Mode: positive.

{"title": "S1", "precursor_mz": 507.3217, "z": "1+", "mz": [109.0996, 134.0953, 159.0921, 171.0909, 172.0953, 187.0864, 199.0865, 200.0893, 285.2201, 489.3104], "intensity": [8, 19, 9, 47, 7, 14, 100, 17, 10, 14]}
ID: C31H43N2O4+; most likely C31H42N2O4 as [M+H]+. No structure assigned. Confidence 0.92. It comes off at 267 s.
Peak formulas, by exact mass: 134.0953: C9H12N+; 159.0921: C10H11N2+; 171.0909: C11H11N2+; 187.0864: C11H11N2O+; 199.0865: C12H11N2O+; 285.2201: C20H29O+; 489.3104: C31H41N2O3+

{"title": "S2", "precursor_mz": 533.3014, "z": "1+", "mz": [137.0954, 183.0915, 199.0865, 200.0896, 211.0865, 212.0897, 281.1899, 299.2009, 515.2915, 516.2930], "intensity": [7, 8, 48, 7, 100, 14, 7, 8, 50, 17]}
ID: C32H41N2O5+; most likely C32H40N2O5 as [M+H]+. No structure assigned. Confidence 0.97. It comes off at 267 s.
Chance of each structure for C32H40N2O5 [M+H]+: CC1(C)OC(=O)C=CC2(C)C1CC(O)C1(C)C3CC4(OC3(C)CCC21)c1ccccc1N1C(=O)C2(CC2)NC14 (in silico), p=0.21; none of these, p=0.79
Peak formulas, by exact mass: 137.0954: C9H13O+; 183.0915: C12H11N2+; 199.0865: C12H11N2O+; 211.0865: C13H11N2O+; 281.1899: C20H25O+; 299.2009: C20H27O2+

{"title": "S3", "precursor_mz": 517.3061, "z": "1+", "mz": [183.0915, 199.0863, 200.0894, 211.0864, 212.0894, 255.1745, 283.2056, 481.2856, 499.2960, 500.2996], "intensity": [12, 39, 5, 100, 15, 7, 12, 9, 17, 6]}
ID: Ion formula C32H41N2O4+; adduct and structure open. Confidence 0.94. It comes off at 272 s.
Peak formulas, by exact mass: 183.0915: C12H11N2+; 199.0863: C12H11N2O+; 211.0864: C13H11N2O+; 255.1745: C18H23O+; 283.2056: C20H27O+; 481.2856: C32H37N2O2+; 499.2960: C32H39N2O3+

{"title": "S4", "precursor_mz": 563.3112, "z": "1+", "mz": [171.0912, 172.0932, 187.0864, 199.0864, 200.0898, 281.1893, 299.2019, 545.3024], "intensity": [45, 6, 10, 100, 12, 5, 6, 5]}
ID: Formula C33H42N2O6, ion [M+H]+. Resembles Teraspiridole A (CC(=O)OC1CC2C(C)(C)OC(=O)C=CC2(C)C2CCC3(C)OC4(CC3C12C)c1ccccc1N1C(=O)C(C)NC14) but not peak for peak; possibly an isomer. It comes off at 272 s.
Peak formulas, by exact mass: 171.0912: C11H11N2+; 187.0864: C11H11N2O+; 199.0864: C12H11N2O+; 281.1893: C20H25O+

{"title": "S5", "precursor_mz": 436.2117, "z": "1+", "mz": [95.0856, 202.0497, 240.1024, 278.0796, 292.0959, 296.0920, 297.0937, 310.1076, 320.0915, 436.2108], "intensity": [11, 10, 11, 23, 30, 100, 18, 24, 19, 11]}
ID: Best ion formula, uncertain: C26H30NO5+. Confidence 0.80. It comes off at 273 s.
Peak formulas, by exact mass: 95.0856: C7H11+; 202.0497: C11H8NO3+; 240.1024: C15H14NO2+; 278.0796: C17H12NO3+; 292.0959: C18H14NO3+; 296.0920: C17H14NO4+; 310.1076: C18H16NO4+; 320.0915: C19H14NO4+; 436.2108: precursor

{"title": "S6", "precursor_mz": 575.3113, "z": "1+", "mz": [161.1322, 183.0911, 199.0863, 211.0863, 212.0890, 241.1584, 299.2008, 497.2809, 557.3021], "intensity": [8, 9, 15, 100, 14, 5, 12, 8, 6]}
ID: C34H43N2O6+; most likely C34H42N2O6 as [M+H]+. No structure assigned. Confidence 0.98. It comes off at 274 s.
Chance of each structure for C34H42N2O6 [M+H]+: Teraspiridole B, CC(=O)OC1CC2C(C)(C)OC(=O)C=CC2(C)C2CCC3(C)OC4(CC3C12C)c1ccccc1N1C(=O)C2(CC2)NC14, p=0.30; none of these, p=0.70
Peak formulas, by exact mass: 161.1322: C12H17+; 183.0911: C12H11N2+; 199.0863: C12H11N2O+; 211.0863: C13H11N2O+; 241.1584: C17H21O+; 299.2008: C20H27O2+

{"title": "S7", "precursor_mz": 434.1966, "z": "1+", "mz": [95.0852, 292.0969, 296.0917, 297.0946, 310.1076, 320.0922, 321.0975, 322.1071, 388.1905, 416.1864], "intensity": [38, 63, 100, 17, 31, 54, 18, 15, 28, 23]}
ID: Ion formula C26H28NO5+; adduct and structure open. Confidence 0.97. It comes off at 274 s.
Peak formulas, by exact mass: 95.0852: C7H11+; 292.0969: C18H14NO3+; 296.0917: C17H14NO4+; 310.1076: C18H16NO4+; 320.0922: C19H14NO4+; 322.1071: C19H16NO4+; 388.1905: C25H26NO3+

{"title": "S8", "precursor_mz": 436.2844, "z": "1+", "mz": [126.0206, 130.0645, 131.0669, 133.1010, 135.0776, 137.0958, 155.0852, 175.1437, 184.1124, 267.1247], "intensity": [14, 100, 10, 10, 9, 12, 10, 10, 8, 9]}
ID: Ion formula C28H38NO3+; adduct and structure open. Confidence 0.96. It comes off at 278 s.
Peak formulas, by exact mass: 130.0645: C9H8N+; 133.1010: C10H13+; 137.0958: C9H13O+; 155.0852: C12H11+; 184.1124: C13H14N+

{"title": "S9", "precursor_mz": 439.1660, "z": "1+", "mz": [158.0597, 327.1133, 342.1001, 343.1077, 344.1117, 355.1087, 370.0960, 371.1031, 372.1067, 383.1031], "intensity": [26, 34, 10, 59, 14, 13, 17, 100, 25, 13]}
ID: C27H23N2O4+; most likely C27H22N2O4 as [M+H]+. No structure assigned. Confidence 0.92. It comes off at 282 s.
Chance of each structure for C27H22N2O4 [M+H]+: Quinone C1-1, C=CC(C)(C)c1[nH]c2ccccc2c1C1=C(O)C(=O)C(c2c[nH]c3ccccc23)=C(O)C1=O, p=0.11; CC(C)=CCc1ccc2cc(C3=C(O)C(=O)C(c4cc5ccccc5[nH]4)=C(O)C3=O)[nH]c2c1, p=0.06; CC(C)=CCn1cc(C2=C(O)C(=O)C(c3c[nH]c4ccccc34)=C(O)C2=O)c2ccccc21, p=0.06; C=CC(C)(C)n1cc(C2=C(O)C(=O)C(c3c[nH]c4ccccc34)=C(O)C2=O)c2ccccc21, p=0.06; none of these, p=0.71
Peak formulas, by exact mass: 158.0597: C10H8NO+; 327.1133: C21H15N2O2+; 342.1001: C21H14N2O3+•; 343.1077: C21H15N2O3+; 371.1031: C22H15N2O4+; 383.1031: C23H15N2O4+

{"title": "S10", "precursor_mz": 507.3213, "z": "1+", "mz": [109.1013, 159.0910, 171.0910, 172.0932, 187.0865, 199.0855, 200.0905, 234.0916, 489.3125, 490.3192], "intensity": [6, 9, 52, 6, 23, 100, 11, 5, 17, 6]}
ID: C31H43N2O4+; most likely C31H42N2O4 as [M+H]+. No structure assigned. Confidence 0.92. It comes off at 287 s.
Peak formulas, by exact mass: 109.1013: C8H13+; 159.0910: C10H11N2+; 171.0910: C11H11N2+; 187.0865: C11H11N2O+; 199.0855: C12H11N2O+; 234.0916: C16H12NO+

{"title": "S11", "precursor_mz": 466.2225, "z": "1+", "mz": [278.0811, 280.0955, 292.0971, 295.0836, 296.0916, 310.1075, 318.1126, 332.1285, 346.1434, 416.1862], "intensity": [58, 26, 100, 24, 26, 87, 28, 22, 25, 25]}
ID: C27H32NO6+; most likely C27H31NO6 as [M+H]+. No structure assigned. Confidence 0.89. It comes off at 288 s.
Chance of each structure: Pesimquinolone H, C=C(C)C1CCC(C)(C=Cc2ccc3c(c2O)C(O)(c2ccc(OC)cc2)C(OC)C(=O)N3)O1 as [M+H]+, p=0.36; Aspoquinolone B, COc1ccc(C2(O)c3c(ccc(C=CC4(C)OC(C)(C)C5CC54)c3O)NC(=O)C2OC)cc1 as [M+H]+, p=0.23; COc1ccc(C2(O)c3c(ccc(C=CC(C)=CCC4OC4(C)C)c3O)NC(=O)C2OC)cc1 as [M+H]+, p=0.15; Aspoquinolone C/D, COc1ccc(C2(O)c3c(ccc(C=CC4(C)CCC(O)C(C)(C)O4)c3O)NC(=O)C2OC)cc1 as [M+H-H2O]+, p=0.04; none of these, p=0.22
Peak formulas, by exact mass: 278.0811: C17H12NO3+; 280.0955: C17H14NO3+; 292.0971: C18H14NO3+; 295.0836: C17H13NO4+•; 296.0916: C17H14NO4+; 310.1075: C18H16NO4+; 318.1126: C20H16NO3+; 332.1285: C21H18NO3+; 346.1434: C22H20NO3+; 416.1862: C26H26NO4+

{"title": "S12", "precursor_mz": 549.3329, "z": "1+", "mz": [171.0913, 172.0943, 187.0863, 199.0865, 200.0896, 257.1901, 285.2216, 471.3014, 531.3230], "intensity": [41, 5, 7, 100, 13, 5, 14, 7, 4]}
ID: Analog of Teraspiridole A (CC(=O)OC1CC2C(C)(C)OC(=O)C=CC2(C)C2CCC3(C)OC4(CC3C12C)c1ccccc1N1C(=O)C(C)NC14); mass difference -13.9793, +H2 -O. That gives C33H44N2O5 ([M+H]+). Likely change: a carbonyl reduced to CH2. The scaffold is a hypothesis. It comes off at 292 s.
Peak formulas, by exact mass: 171.0913: C11H11N2+; 187.0863: C11H11N2O+; 199.0865: C12H11N2O+; 285.2216: C20H29O+

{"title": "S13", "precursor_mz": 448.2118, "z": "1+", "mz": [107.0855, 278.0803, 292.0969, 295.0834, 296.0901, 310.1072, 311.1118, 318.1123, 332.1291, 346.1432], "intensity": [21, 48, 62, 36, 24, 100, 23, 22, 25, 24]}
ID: Ion formula C27H30NO5+; adduct and structure open. Confidence 1.00. It comes off at 295 s.
Peak formulas, by exact mass: 107.0855: C8H11+; 278.0803: C17H12NO3+; 292.0969: C18H14NO3+; 295.0834: C17H13NO4+•; 296.0901: C17H14NO4+; 310.1072: C18H16NO4+; 318.1123: C20H16NO3+; 346.1432: C22H20NO3+

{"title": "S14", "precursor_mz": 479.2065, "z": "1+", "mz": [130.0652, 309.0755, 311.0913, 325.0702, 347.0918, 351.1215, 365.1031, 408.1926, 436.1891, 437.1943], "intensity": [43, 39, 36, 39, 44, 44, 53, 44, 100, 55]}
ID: The ion is best explained as C22H24FN10O2+. It comes off at 296 s.
Peak formulas, by exact mass: 325.0702: C12H6FN10O+; 347.0918: C17H10FN7O+•; 351.1215: C15H12FN10+; 365.1031: C17H12FN7O2+•; 408.1926: C21H23FN7O+; 437.1943: C20H22FN10O+

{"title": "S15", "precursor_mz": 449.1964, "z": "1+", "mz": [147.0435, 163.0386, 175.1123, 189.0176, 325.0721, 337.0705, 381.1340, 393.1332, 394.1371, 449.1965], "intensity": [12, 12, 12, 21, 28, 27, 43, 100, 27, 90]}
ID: C27H29O6+; most likely C27H28O6 as [M+H]+. No structure assigned. Confidence 0.92. It comes off at 327 s.
Chance of each structure for C27H28O6 [M+H]+: Aspulvinone O, CC(C)=CCc1cc(C=C2OC(=O)C(c3cc(CC=C(C)C)c(O)cc3O)=C2O)ccc1O, p=0.48; none of these, p=0.52
Peak formulas, by exact mass: 147.0435: C9H7O2+; 163.0386: C9H7O3+; 175.1123: C12H15O+; 337.0705: C19H13O6+; 393.1332: C23H21O6+; 449.1965: precursor

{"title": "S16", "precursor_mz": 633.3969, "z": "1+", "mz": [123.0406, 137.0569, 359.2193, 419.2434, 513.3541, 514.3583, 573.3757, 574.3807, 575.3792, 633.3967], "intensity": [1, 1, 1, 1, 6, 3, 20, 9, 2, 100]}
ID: C34H58NaO9+; most likely C34H58O9 as [M+Na]+. No structure assigned. Confidence 0.95. It comes off at 336 s.
Peak formulas, by exact mass: 123.0406: C5H8NaO2+; 137.0569: C6H10NaO2+; 359.2193: C20H32NaO4+; 419.2434: C24H35O6+; 513.3541: C30H50NaO5+; 573.3757: C32H54NaO7+; 633.3967: precursor

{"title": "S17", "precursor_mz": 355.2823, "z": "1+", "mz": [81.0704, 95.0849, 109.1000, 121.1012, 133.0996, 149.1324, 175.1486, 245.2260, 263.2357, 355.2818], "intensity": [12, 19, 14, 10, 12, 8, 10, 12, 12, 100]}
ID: C21H39O4+; most likely C21H38O4 as [M+H]+. No structure assigned. Confidence 0.97. It comes off at 346 s.
Peak formulas, by exact mass: 81.0704: C6H9+; 95.0849: C7H11+; 109.1000: C8H13+; 121.1012: C9H13+; 149.1324: C11H17+; 175.1486: C13H19+; 245.2260: C18H29+; 263.2357: C18H31O+; 355.2818: precursor

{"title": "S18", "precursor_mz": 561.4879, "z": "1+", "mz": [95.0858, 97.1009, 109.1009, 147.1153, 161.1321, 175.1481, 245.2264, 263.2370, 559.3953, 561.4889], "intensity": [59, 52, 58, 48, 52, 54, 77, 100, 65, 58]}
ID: Ion formula C36H65O4+; adduct and structure open. Confidence 1.00. It comes off at 363 s.
Peak formulas, by exact mass: 95.0858: C7H11+; 97.1009: C7H13+; 109.1009: C8H13+; 161.1321: C12H17+; 175.1481: C13H19+; 245.2264: C18H29+; 263.2370: C18H31O+; 561.4889: precursor

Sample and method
Organism: Aspergillus fimeti
Acquired on: impact HD
Preparation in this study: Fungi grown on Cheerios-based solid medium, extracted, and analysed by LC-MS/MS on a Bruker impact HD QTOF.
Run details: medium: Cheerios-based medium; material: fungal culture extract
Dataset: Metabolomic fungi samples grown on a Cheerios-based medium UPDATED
